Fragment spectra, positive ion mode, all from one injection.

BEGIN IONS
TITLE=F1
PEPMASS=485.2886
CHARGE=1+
98.9818 5
109.1009 3 C8H13+
155.0098 13 C3H8O5P+
173.0194 5 C3H10O6P+
239.2358 5 C16H31O+
247.0608 2
257.2468 3 C16H33O2+
313.2712 100 C19H37O3+
314.2759 25
315.2818 3
END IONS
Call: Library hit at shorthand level: LPG 16:0 | C22H45O9P | [M+H]+. The spectrum gives chain length, not branching or attachment site. Retention 7.1 min.

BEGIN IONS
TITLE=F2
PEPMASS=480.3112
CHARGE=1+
95.0826 3
97.1014 3
98.9840 3
109.0988 3
135.1156 4 C10H15+
165.0893 25
166.0945 6
173.0185 3
265.2480 7
308.2934 24 C20H38NO+
309.2900 4
339.2883 100 C21H39O3+
340.2908 19
341.2922 3
END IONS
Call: LPE 18:1, C23H46NO7P, [M+H]+; lysophosphatidylethanolamine by its class-specific fragments. Retention 7.3 min.

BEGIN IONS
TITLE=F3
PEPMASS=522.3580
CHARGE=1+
86.0947 2
104.1055 16
124.9982 5
184.0720 100 C5H15NO4P+
185.0751 5
258.1093 2
339.2874 3
504.3419 4
522.3522 12 precursor
END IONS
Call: LPC 18:1, C26H52NO7P, [M+H]+; lysophosphatidylcholine by its class-specific fragments. Retention 7.4 min.

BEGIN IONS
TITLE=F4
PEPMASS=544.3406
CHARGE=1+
104.1056 31 C5H14NO+
105.1085 3
146.9801 23
184.0727 6
216.9783 3
339.2881 20 C21H39O3+
340.2886 5
441.2354 3
475.2089 3
485.2616 100 C23H43NaO7P+ (C3H9N lost)
486.2658 24
487.2666 3
504.3455 4
544.3339 11 precursor
END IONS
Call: C26H52NNaO7P+; most likely C26H52NO7P as [M+Na]+. No structure assigned. Retention 7.4 min.

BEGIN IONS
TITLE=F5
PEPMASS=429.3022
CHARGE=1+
133.0996 21
165.1269 26 C11H17O+
185.1335 22
199.1459 32
229.1596 31
267.1736 60 C19H23O+
285.1827 40 C19H25O2+
295.2081 24
297.2197 27 C21H29O+
315.2313 37 C21H31O2+
393.2756 47 C27H37O2+ (2 H2O lost)
411.2874 100 C27H39O3+ (H2O lost)
412.2934 41
429.2996 21 precursor
END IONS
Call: The ion is C27H41O4+. Retention 7.5 min.

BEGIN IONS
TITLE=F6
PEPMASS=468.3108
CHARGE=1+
85.0264 9
98.9834 27 H4O4P+
109.1021 15
149.0977 9
155.0082 83
161.1330 7
165.0895 8 C10H13O2+
173.0177 5
185.0767 6
229.0480 8
253.2519 5 C17H33O+
296.2898 11
327.2882 100 C20H39O3+
328.2918 16
END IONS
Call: LPE 17:0, C22H46NO7P, [M+H]+; lysophosphatidylethanolamine by its class-specific fragments. Retention 7.5 min.

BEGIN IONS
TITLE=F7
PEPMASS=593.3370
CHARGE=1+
180.1005 47 C10H14NO2+
181.1045 3
273.1423 2
301.1536 100 C17H21N2O3+
302.1546 23
303.1541 3
466.2259 4
467.2360 3
END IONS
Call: C33H45N4O6+; most likely C33H44N4O6 as [M+H]+. No structure assigned. Class: Tetrapyrroles and derivatives. Retention 7.6 min.
Ranked candidates for C33H44N4O6 [M+H]+: Urobilinogen, CCC1=C(C)C(Cc2[nH]c(Cc3[nH]c(CC4NC(=O)C(C)=C4CC)c(C)c3CCC(=O)O)c(CCC(=O)O)c2C)NC1=O: 0.30; other: 0.70

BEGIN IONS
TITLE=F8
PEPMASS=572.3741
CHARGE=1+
95.0787 2
104.1063 20 C5H14NO+
124.9979 5
140.0694 3
148.0001 4
161.1338 2
184.0710 100
185.0745 6
186.0783 2
199.0323 3
258.1096 6 C8H21NO6P+
363.9842 2
554.3596 3
572.3706 10 precursor
END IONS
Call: Level 3: LPC 22:4 | C30H54NO7P | [M+H]+. Retention 7.7 min.

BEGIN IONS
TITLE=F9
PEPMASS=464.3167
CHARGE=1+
95.0820 6
107.0841 3
109.0989 3
111.1168 3
155.0100 4 C3H8O5P+
189.1271 5 C13H17O+
292.2986 100 C20H38N+
293.3012 15
294.3077 3
310.3085 20 C20H40NO+
311.3117 8
390.2688 5
446.3010 3
464.3185 7
END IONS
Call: C23H47NO6P+; most likely C23H46NO6P as [M+H]+. No structure assigned. Retention 7.7 min.
Ranked candidates for C23H46NO6P [M+H]+: CCCCCC=CCC=CCCCCCCCCNCCOP(=O)(O)OCC(O)CO (in silico): 0.14; other: 0.86

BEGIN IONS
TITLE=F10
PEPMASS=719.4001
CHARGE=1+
147.1153 3 C11H15+
249.1083 4 C10H13N6O2+
251.1213 6 C18H16F+
335.2358 3
369.1894 6
371.1765 7 C29H23+
441.1695 20
442.1681 3
467.1880 5
491.2562 13
519.2904 8
622.0267 3
717.3721 32
719.3911 100 precursor
END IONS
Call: Formula only (level 4): C40H47FN10O2, [M+H]+. Retention 7.8 min.

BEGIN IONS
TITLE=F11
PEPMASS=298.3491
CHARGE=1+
95.0790 15
145.0980 17
158.1892 74 C10H24N+
186.2209 100 C12H28N+
228.9343 17
275.1481 38
278.2458 23
END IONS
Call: The ion is C20H44N+. Retention 8.1 min.

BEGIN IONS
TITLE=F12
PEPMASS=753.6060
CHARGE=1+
135.1153 7 C10H15+
149.1310 11 C11H17+
163.1462 9
177.1620 7
181.1212 5 C11H17O2+
195.1365 13 C12H19O2+
209.1522 8 C13H21O2+
223.1679 5 C14H23O2+
249.1835 9 C16H25O2+
263.1987 8 C17H27O2+
323.2711 13 C24H35+
341.2816 18 C24H37O+
359.2919 100 C24H39O2+
360.2950 27
END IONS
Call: The ion is C48H81O6+. Retention 8.1 min.
Ranked candidates for C24H40O3 [2M+H]+: Lithocholic acid, CC(CCC(=O)O)C1CCC2C3CCC4CC(O)CCC4(C)C3CCC12C: 0.30; other: 0.70

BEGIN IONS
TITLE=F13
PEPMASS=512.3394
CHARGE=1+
135.1147 28
136.0368 19
149.1310 33 C11H17+
154.0483 21 C7H8NO3+
163.1467 26 C12H19+
177.1256 42
191.1408 18
218.0798 20 C12H12NO3+
236.0898 57 C12H14NO4+
250.1067 21 C13H16NO4+
323.2718 46 C24H35+
341.2815 46 C24H37O+
494.3241 100 C31H44NO4+ (H2O lost)
495.3277 37
END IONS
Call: C31H46NO5+; most likely C31H45NO5 as [M+H]+. No structure assigned. Retention 8.2 min.
Ranked candidates for C31H45NO5 [M+H]+: CC(CCC(=O)Nc1ccc(O)c(C(=O)O)c1)C1CCC2C3CCC4CC(O)CCC4(C)C3CCC12C (in silico): 0.20; CC(CCC(=O)Nc1ccc(O)c(C(=O)O)c1)C1CCC2C3C(O)CC4CCCCC4(C)C3CCC12C: 0.05; other: 0.75

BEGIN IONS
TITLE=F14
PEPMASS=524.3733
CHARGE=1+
104.1051 14
124.9981 4
184.0714 100 C9H12O4+•
185.0747 5
258.1084 2
341.3029 4
506.3562 3
524.3665 10 precursor
END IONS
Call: Lipid: LPC 18:0 (C26H54NO7P, [M+H]+). Retention 8.5 min.

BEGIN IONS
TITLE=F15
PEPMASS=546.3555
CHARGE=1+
86.0950 3
104.1053 31
105.1093 3
146.9799 22
184.0715 4
216.9770 2
240.0984 3
341.3031 23 C21H41O3+
342.3043 5
443.2468 3
487.2756 100 C23H45NaO7P+ (C3H9N lost)
488.2773 27
489.2862 4
506.3612 3
END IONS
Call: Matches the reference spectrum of LPC 18:0: C26H54NO7P, ion [M+Na]+. The spectrum gives chain length, not branching or attachment site. Retention 8.5 min.

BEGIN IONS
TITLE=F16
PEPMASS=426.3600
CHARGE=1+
85.0268 100
95.0836 17
135.1133 18
144.1000 30
149.0928 26
159.1197 18
161.1293 14
163.1519 13
165.0929 19
227.1295 14
247.2335 14
324.3187 47
357.2234 24
367.2815 20 C22H39O4+ (C3H9N lost)
END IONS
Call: Lipid: CAR 18:1 (C25H47NO4, [M+H]+). Double-bond position and branching are not determined. Retention 8.5 min.

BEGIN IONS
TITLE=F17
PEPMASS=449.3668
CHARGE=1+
135.0801 4 C9H11O+
151.0747 100 C9H11O2+
152.0761 11
163.0780 4
165.0907 23 C10H13O2+
177.0894 39 C11H13O2+
178.0956 4
186.9498 5
189.0896 5 C12H13O2+
191.1065 65 C12H15O2+
203.1049 8 C13H15O2+
205.1228 22
217.1207 9 C14H17O2+
219.1407 5
END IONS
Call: C28H49O4+; most likely C28H48O4 as [M+H]+. No structure assigned. Retention 9.8 min.

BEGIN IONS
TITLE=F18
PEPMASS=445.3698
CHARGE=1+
137.0960 6 C9H13O+
149.0966 3
165.0907 100 C10H13O2+
166.0935 11
177.0908 6 C11H13O2+
189.0904 3
191.1056 2
203.1072 15
204.1126 3
231.1389 3
END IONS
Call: The ion is C29H49O3+. Retention 10.0 min.

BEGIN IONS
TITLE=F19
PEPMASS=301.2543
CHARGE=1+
91.0532 22 C7H7+
95.0482 100 C6H7O+
105.0677 36
107.0486 18 C7H7O+
107.0843 9 C8H11+
117.0707 14
121.1004 9 C9H13+
130.0743 9
131.0834 16
135.0800 9 C9H11O+
143.0854 10 C11H11+
144.0857 10
145.0999 9 C11H13+
185.1322 10 C14H17+
END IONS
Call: The ion is C21H33O+. This ion alone may not settle the call. Retention 10.3 min.

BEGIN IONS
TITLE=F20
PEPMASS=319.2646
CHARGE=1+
91.0514 8
93.0669 7
95.0482 48 C6H7O+
105.0691 8 C8H9+
107.0850 10 C8H11+
113.0591 100 C6H9O2+
114.0616 9
117.0662 6
119.0851 8 C9H11+
131.0854 17 C10H11+
133.1001 8 C10H13+
139.0715 7
143.0854 5 C11H11+
147.1198 6
END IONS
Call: The ion is C21H35O2+. Retention 10.4 min.

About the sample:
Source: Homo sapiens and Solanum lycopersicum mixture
Instrument: maXis
Run details: extract: 70/30 methanol/water, SPE Oasis HLB; serum percent: 40; material: mixture of human serum (NIST SRM 1950), human fecal extracts and tomato seedling extract
Dataset: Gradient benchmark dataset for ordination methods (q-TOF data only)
